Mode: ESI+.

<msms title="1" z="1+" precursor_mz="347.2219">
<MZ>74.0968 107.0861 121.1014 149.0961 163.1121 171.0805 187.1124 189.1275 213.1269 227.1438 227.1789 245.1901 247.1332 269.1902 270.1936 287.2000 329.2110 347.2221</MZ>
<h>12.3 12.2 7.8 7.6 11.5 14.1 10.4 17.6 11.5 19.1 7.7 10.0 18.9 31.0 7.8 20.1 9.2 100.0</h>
<ann>"" "C8H11+" "" "C10H13O+" "C11H15O+" "C12H11O+" "C13H15O+" "C13H17O+" "" "C16H19O+" "" "C17H25O+" "C15H19O3+" "C19H25O+" "" "" "C21H29O3+" "precursor"</ann>
</msms>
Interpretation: Ion formula C21H31O4+; adduct and structure open. Confidence 0.99. Retention time: 5.3 min.

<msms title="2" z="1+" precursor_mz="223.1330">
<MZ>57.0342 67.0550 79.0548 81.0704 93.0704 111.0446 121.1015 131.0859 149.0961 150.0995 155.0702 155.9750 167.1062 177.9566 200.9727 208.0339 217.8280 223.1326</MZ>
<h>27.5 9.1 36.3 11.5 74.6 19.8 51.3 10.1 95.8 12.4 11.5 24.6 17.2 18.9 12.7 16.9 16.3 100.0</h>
<ann>"C3H5O+" "C5H7+" "C6H7+" "C6H9+" "C7H9+" "C6H7O2+" "" "C10H11+" "C10H13O+" "" "C8H11O3+" "" "C10H15O2+" "" "" "" "" "precursor"</ann>
</msms>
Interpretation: Ion formula C13H19O3+; adduct and structure open. Confidence 1.00. Retention time: 5.3 min.

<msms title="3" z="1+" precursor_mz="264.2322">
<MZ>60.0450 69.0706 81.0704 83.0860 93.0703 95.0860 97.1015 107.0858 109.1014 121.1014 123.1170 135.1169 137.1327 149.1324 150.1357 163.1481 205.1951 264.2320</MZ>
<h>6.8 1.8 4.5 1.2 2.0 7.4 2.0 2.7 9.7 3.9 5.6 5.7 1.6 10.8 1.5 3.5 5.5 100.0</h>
<ann>"C2H6NO+" "C5H9+" "C6H9+" "C6H11+" "C7H9+" "C7H11+" "C7H13+" "C8H11+" "C8H13+" "" "C9H15+" "C10H15+" "C10H17+" "C11H17+" "" "C12H19+" "C15H25+" "precursor"</ann>
</msms>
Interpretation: Likely formula C17H29NO ([M+H]+, ion C17H30NO+). Confidence 0.88. Retention time: 5.4 min.

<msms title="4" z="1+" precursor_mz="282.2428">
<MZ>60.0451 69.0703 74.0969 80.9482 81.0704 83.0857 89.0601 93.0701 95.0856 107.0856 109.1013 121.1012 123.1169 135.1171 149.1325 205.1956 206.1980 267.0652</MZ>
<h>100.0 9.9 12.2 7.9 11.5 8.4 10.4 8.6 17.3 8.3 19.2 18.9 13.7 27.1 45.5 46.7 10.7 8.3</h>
<ann>"" "C5H9+" "" "" "C6H9+" "C6H11+" "" "C7H9+" "C7H11+" "C8H11+" "C8H13+" "" "C9H15+" "C10H15+" "C11H17+" "C15H25+" "" ""</ann>
</msms>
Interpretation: Ion formula C17H32NO2+; adduct and structure open. Confidence 1.00. Retention time: 5.6 min.

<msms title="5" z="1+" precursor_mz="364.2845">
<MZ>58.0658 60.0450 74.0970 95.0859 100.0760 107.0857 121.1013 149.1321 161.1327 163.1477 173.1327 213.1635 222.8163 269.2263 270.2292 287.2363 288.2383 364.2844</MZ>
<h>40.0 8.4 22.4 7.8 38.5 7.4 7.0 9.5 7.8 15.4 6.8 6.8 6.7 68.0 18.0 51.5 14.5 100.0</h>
<ann>"" "" "" "C7H11+" "" "C8H11+" "" "C11H17+" "C12H17+" "C12H19+" "C13H17+" "" "" "C20H29+" "" "" "" "precursor"</ann>
</msms>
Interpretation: Ion formula C22H38NO3+; adduct and structure open. Confidence 0.99. Retention time: 5.6 min.

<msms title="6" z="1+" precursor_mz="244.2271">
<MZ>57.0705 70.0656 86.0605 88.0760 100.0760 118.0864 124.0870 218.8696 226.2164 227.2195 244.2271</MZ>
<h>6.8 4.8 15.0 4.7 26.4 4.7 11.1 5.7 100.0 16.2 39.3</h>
<ann>"C4H9+" "C4H8N+" "C4H8NO+" "C4H10NO+" "C5H10NO+" "C5H12NO2+" "" "" "C14H28NO+" "" "precursor"</ann>
</msms>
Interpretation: Likely formula C14H29NO2 ([M+H]+, ion C14H30NO2+). Confidence 0.92. Retention time: 5.6 min.

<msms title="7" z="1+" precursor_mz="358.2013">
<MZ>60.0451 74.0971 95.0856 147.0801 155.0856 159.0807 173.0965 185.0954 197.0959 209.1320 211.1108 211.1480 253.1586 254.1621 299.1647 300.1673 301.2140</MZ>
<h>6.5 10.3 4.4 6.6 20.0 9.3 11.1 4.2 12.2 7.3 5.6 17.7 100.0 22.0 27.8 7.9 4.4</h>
<ann>"C2H6NO+" "C4H12N+" "C7H11+" "C10H11O+" "C12H11+" "C11H11O+" "C12H13O+" "" "C14H13O+" "C16H17+" "" "C16H19+" "C18H21O+" "" "C19H23O3+" "" ""</ann>
</msms>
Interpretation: Ion formula C21H28NO4+; adduct and structure open. Confidence 0.94. Retention time: 5.6 min.

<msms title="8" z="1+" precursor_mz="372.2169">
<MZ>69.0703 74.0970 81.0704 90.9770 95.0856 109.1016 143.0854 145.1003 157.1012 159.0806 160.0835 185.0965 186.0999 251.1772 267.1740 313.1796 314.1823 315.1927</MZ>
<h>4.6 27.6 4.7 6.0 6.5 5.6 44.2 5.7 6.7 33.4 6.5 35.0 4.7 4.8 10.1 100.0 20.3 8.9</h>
<ann>"C5H9+" "" "C6H9+" "" "C7H11+" "C8H13+" "C11H11+" "" "C12H13+" "C11H11O+" "" "C13H13O+" "" "" "" "C20H25O3+" "" ""</ann>
</msms>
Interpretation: Ion formula C22H30NO4+; adduct and structure open. Confidence 0.99. Retention time: 5.7 min.

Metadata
Source given for the study: environmental samples
Mass spectrometer: Q Exactive HF
Preparation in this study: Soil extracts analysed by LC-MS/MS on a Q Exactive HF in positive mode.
Sample metadata: method: positive mode LC-MS/MS, Q Exactive HF; setting: forest; material: forest soil
Data set: Tuebingen Forest Soil Meta-Metabolome
